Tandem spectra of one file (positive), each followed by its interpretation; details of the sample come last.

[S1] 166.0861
77.0485 = 5
91.0540 = 22 <C7H7+ (loss of C2H5NO2)>
102.0471 = 7
103.0536 = 100 <C8H7+ (loss of CH5NO2)>
104.0553 = 6
120.0805 = 36 <C8H10N+ (loss of CH2O2)>
What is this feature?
Likely formula C9H11NO2 ([M+H]+, ion C9H12NO2+). RT 0.9 min.
Structure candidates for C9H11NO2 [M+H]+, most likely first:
Phenylalanine, NC(Cc1ccccc1)C(=O)O: 33%
something else: 67%

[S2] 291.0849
111.0444 = 33 <C6H7O2+>
115.0539 = 14 <C9H7+>
123.0446 = 100 <C7H7O2+>
139.0374 = 87
147.0428 = 27
153.0578 = 14
163.0384 = 15 <C9H7O3+>
179.0690 = 26 <C10H11O3+>
189.0431 = 16
217.0378 = 19
Annotation?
Ion formula C15H15O6+; adduct and structure open. Likely class: Flavonoids. RT 2.9 min.
Structure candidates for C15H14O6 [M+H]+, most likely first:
epicatechin, Oc1cc(O)c2c(c1)OC(c1ccc(O)c(O)c1)C(O)C2: 35%
something else: 65%

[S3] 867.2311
291.0824 = 14 <C13H16NaO6+>
292.0889 = 4
445.1075 = 100 <C29H17O5+>
446.1170 = 14 <C20H23NaO10+•>
Which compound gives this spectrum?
Ion formula C40H44NaO20+; adduct and structure open. Likely class: Flavonoids. RT 2.9 min.

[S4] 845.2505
123.0439 = 6 <C7H7O2+>
139.0385 = 18 <C7H7O3+>
165.0565 = 5
273.0686 = 4
291.0848 = 100 <C15H15O6+>
292.0883 = 21
423.1226 = 5 <C27H19O5+>
425.1454 = 4 <C20H25O10+>
Which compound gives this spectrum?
Ion formula C40H45O20+; adduct and structure open. Likely class: Flavonoids. RT 2.9 min.
Structure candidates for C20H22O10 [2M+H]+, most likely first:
Oc1ccc(C2Oc3cc(OC4OCC(O)C(O)C4O)cc(O)c3CC2O)cc1O: 30%
OCC1OC(Oc2cc(O)c3c(c2)OC(c2ccc(O)c(O)c2)C(O)C3)C(O)C1O: 8%
something else: 62%

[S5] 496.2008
153.0546 = 26 <C8H9O3+>
167.0737 = 13
185.0806 = 100 <C9H13O4+>
186.0872 = 10
194.0577 = 9
197.0793 = 8
221.0751 = 9
251.1233 = 26
263.0901 = 12 <C14H15O5+>
337.1044 = 10
Identity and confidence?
Likely formula C20H30O13 ([M+NH4]+, ion C20H34NO13+). RT 3.0 min.

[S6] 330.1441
105.0333 = 57 <C7H5O+>
149.0594 = 100 <C9H9O2+>
150.0657 = 5 <C7H8N3O+>
202.0752 = 6
215.0462 = 7
229.0603 = 46 <C12H9N2O3+>
230.0597 = 5
312.1331 = 27 <C17H18N3O3+ (loss of H2O)>
313.1334 = 6
330.1432 = 40 <C17H20N3O4+ precursor>
Best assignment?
Likely formula C17H19N3O4 ([M+H]+, ion C17H20N3O4+). RT 3.1 min.

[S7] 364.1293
190.0538 = 12 <C10H7FN2O+•>
205.0392 = 45
217.0413 = 35 <C11H6FN2O2+>
218.0475 = 20
231.0565 = 12 <C12H8FN2O2+>
288.1143 = 12 <C15H15FN3O2+ (loss of C2H4O3)>
306.1245 = 16 <C15H17FN3O3+ (loss of C2H2O2)>
326.1133 = 15
346.1196 = 82 <C17H17FN3O4+ (loss of H2O)>
364.1285 = 100 <C17H19FN3O5+ precursor>
Which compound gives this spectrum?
Likely formula C17H18FN3O5 ([M+H]+, ion C17H19FN3O5+). Likely class: Quinolines and derivatives. RT 3.3 min.

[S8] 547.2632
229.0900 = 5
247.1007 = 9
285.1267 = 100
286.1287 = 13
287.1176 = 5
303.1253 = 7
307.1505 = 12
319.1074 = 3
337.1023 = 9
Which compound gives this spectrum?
Unassigned. RT 3.8 min.

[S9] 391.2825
107.0859 = 19 <C8H11+>
119.0858 = 25 <C9H11+>
133.1006 = 21 <C10H13+>
145.1004 = 39 <C11H13+>
147.1160 = 30 <C11H15+>
159.1159 = 26 <C12H15+>
161.1319 = 22 <C12H17+>
213.1630 = 40 <C16H21+>
355.2614 = 100 <C24H35O2+ (loss of 2 H2O)>
356.2639 = 21
Best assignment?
Level 2: cholic acid | C24H40O5 | [M+H-H2O]+ | CC(CCC(=O)O)C1CCC2C3C(O)CC4CC(O)CCC4(C)C3CC(O)C12C Ambiguous: 3a,4b,7a-trihydroxy-5b-cholanoic acid (CC(CCC(=O)O)C1CCC2C3C(O)CC4C(O)C(O)CCC4(C)C3CCC12C) fits too. Class: Lipids and lipid-like molecules / Steroids and steroid derivatives. RT 4.8 min.

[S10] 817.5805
337.2525 = 3
355.2610 = 100 <C24H35O2+>
356.2652 = 23
357.2690 = 3
373.2720 = 62 <C24H37O3+>
374.2755 = 14
391.2829 = 8 <C24H39O4+>
Best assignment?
Ion formula C48H81O10+; adduct and structure open. Likely class: Steroids and steroid derivatives. RT 4.8 min.
Structure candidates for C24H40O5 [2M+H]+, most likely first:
cholic acid, CC(CCC(=O)O)C1CCC2C3C(O)CC4CC(O)CCC4(C)C3CC(O)C12C: 30%
something else: 70%

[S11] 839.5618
355.2596 = 10 <C22H36NaO2+>
356.2657 = 9
373.2740 = 7 <C24H37O3+>
374.2774 = 4
431.2748 = 100 <C24H40NaO5+>
432.2760 = 28
433.2808 = 5
449.2850 = 27
450.2886 = 6
What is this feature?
Ion formula C48H80NaO10+; adduct and structure open. Likely class: Steroids and steroid derivatives. RT 4.9 min.

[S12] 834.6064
337.2499 = 18
355.2613 = 100 <C24H35O2+>
356.2646 = 28
373.2725 = 71 <C24H37O3+>
374.2729 = 25
391.2884 = 17
426.3212 = 27 <C24H44NO5+>
427.2708 = 14 <C26H37NO4+•>
429.2538 = 12
431.2753 = 14
Best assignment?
Ion formula C48H84NO10+; adduct and structure open. Likely class: Steroids and steroid derivatives. RT 4.9 min.

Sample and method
Species: Homo sapiens
Mass spectrometer: maXis
Study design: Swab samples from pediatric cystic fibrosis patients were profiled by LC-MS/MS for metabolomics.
Method: maXis LC-MS/MS
Clinical group: pediatric cystic fibrosis
Project: Pediatric CF samples
